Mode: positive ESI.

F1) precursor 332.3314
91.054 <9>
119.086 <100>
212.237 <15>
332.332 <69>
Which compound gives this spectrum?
Ion formula C23H42N+; adduct and structure open. Class: Benzene and substituted derivatives. Confidence 1.00. Retention 603 s.
Peak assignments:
91.054 C7H7+
119.086 C9H11+
212.237 C14H30N+
332.332 C23H42N+ precursor

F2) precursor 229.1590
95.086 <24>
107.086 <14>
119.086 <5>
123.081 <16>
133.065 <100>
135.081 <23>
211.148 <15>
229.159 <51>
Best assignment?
Ion formula C16H21O+; adduct and structure open. Confidence 0.99. Retention 604 s.
Peak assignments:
95.086 C7H11+
107.086 C8H11+
119.086 C9H11+
123.081 C8H11O+
133.065 C9H9O+ (C7H12 lost)
135.081 C9H11O+ (C7H10 lost)
211.148 C16H19+ (H2O lost)
229.159 C16H21O+ precursor

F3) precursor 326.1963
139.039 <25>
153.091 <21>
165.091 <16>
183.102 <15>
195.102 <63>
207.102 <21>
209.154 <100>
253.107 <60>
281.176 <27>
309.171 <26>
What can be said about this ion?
Likely formula C17H24O5 ([M+NH4]+, ion C17H28NO5+). Confidence 0.86. Retention 610 s.
Peak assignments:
139.039 C7H7O3+
153.091 C9H13O2+
165.091 C10H13O2+
183.102 C10H15O3+
195.102 C11H15O3+
207.102 C12H15O3+
209.154 C13H21O2+
253.107 C13H17O5+ (C4H11N lost)
281.176 C16H25O4+ (CH3NO lost)
309.171 C17H25O5+ (NH3 lost)

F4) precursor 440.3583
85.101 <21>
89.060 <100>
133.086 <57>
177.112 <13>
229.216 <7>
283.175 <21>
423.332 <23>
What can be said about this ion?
Likely formula C22H46O7 ([M+NH4]+, ion C22H50NO7+). Class: Organooxygen compounds. Confidence 0.98. Retention 612 s.
Peak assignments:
85.101 C6H13+
89.060 C4H9O2+
133.086 C6H13O3+
177.112 C8H17O4+
229.216 C14H29O2+
283.175 C12H27O7+
423.332 C22H47O7+ (NH3 lost)
Structure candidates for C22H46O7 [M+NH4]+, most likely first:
CCCCCCCCCCOCCOCCOCCOCCOCCOCCO 45%
CC(C)CCCCCCCOCCOCCOCCOCCOCCOCCO 6%
something else 49%

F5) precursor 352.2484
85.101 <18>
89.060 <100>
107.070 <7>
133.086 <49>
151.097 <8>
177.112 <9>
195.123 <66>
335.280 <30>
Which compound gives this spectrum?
Likely formula C20H30O4 ([M+NH4]+, ion C20H34NO4+). Confidence 0.96. Retention 613 s.
Peak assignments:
85.101 C6H13+
107.070 C4H11O3+
151.097 C6H15O4+

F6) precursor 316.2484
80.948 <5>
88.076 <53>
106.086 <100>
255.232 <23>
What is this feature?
Ion formula C17H34NO4+; adduct and structure open. Confidence 1.00. Retention 614 s.
Peak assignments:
88.076 C4H10NO+
106.086 C4H12NO2+
255.232 C16H31O2+ (CH3NO2 lost)

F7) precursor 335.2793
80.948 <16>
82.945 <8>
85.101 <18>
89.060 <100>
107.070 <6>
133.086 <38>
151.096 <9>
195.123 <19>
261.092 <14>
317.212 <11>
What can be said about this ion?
Likely formula C18H38O5 ([M+H]+, ion C18H39O5+). Class: Organooxygen compounds. Confidence 0.94. Retention 614 s.
Peak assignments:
85.101 C6H13+
107.070 C4H11O3+
151.096 C6H15O4+
195.123 C8H19O5+
Structure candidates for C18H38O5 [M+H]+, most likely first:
2-[2-[2-(2-decoxyethoxy)ethoxy]ethoxy]ethanol, CCCCCCCCCCOCCOCCOCCOCCO 44%
2-[2-[2-[2-(8-methylnonoxy)ethoxy]ethoxy]ethoxy]ethanol, CC(C)CCCCCCCOCCOCCOCCOCCO 4%
2-[2-[2-[2-(3-methylnonoxy)ethoxy]ethoxy]ethoxy]ethanol, CCCCCCC(C)CCOCCOCCOCCOCCO 3%
something else 49%

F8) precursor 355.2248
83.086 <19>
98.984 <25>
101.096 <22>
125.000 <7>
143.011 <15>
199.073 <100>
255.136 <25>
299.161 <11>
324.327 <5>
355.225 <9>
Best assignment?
Likely formula C16H35O6P ([M+H]+, ion C16H36O6P+). Class: Organic phosphoric acids and derivatives. Confidence 0.99. Retention 615 s.
Peak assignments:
83.086 C6H11+
98.984 H4O4P+
101.096 C6H13O+
125.000 C2H6O4P+
143.011 C2H8O5P+
199.073 C6H16O5P+
255.136 C10H24O5P+
299.161 C12H28O6P+ (C4H8 lost)
355.225 C16H36O6P+ precursor
Structure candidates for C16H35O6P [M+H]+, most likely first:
CCCCOCCOP(=O)(OCCCC)OCCOCCCC (in silico) 22%
something else 78%

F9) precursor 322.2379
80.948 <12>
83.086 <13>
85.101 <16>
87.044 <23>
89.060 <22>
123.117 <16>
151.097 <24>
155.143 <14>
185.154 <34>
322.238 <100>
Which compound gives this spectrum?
Ion formula C19H32NO3+; adduct and structure open. Confidence 0.90. Retention 616 s.
Peak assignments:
83.086 C6H11+
85.101 C6H13+
87.044 C4H7O2+
123.117 C9H15+
155.143 C10H19O+
185.154 C11H21O2+
322.238 C19H32NO3+ precursor

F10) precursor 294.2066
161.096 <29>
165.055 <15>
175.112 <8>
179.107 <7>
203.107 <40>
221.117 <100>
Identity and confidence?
Ion formula C17H28NO3+; adduct and structure open. Class: Benzene and substituted derivatives. Confidence 1.00. Retention 617 s.
Peak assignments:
161.096 C11H13O+
165.055 C9H9O3+
175.112 C12H15O+
179.107 C11H15O2+
221.117 C13H17O3+ (C4H11N lost)

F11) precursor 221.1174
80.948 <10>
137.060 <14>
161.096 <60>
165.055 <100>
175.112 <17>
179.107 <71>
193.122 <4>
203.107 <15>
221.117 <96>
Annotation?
Ion formula C13H17O3+; adduct and structure open. Confidence 1.00. Retention 617 s.
Peak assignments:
137.060 C8H9O2+ (C5H8O lost)
161.096 C11H13O+ (C2H4O2 lost)
165.055 C9H9O3+ (C4H8 lost)
175.112 C12H15O+ (CH2O2 lost)
179.107 C11H15O2+ (C2H2O lost)
193.122 C12H17O2+ (CO lost)
203.107 C13H15O2+ (H2O lost)
221.117 C13H17O3+ precursor

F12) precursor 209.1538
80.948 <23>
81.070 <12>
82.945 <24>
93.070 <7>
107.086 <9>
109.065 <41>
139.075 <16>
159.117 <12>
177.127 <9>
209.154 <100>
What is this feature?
Ion formula C13H21O2+; adduct and structure open. Confidence 1.00. Retention 618 s.
Peak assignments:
81.070 C6H9+
93.070 C7H9+
107.086 C8H11+
109.065 C7H9O+
139.075 C8H11O2+ (C5H10 lost)
159.117 C12H15+ (CH6O2 lost)
177.127 C12H17O+ (CH4O lost)
209.154 C13H21O2+ precursor
Structure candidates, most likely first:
Methyl dihydrojasmonate, CCCCCC1C(=O)CCC1CC(=O)OC as [M+H-H2O]+ 16%
5-methoxy-1,9,9-trimethylbicyclo[4.2.1]non-4-en-3-one, COC1=CC(=O)CC2(C)CCC1C2(C)C as [M+H]+ 7%
something else 77%

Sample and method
Source given for the study: Ocean Environmental Samples
Mass spectrometer: Q Exactive
Run details: method: Q Exactive LC-MS
Data set: 220420 PlumesBlooms EnvMetabOrbi
Repository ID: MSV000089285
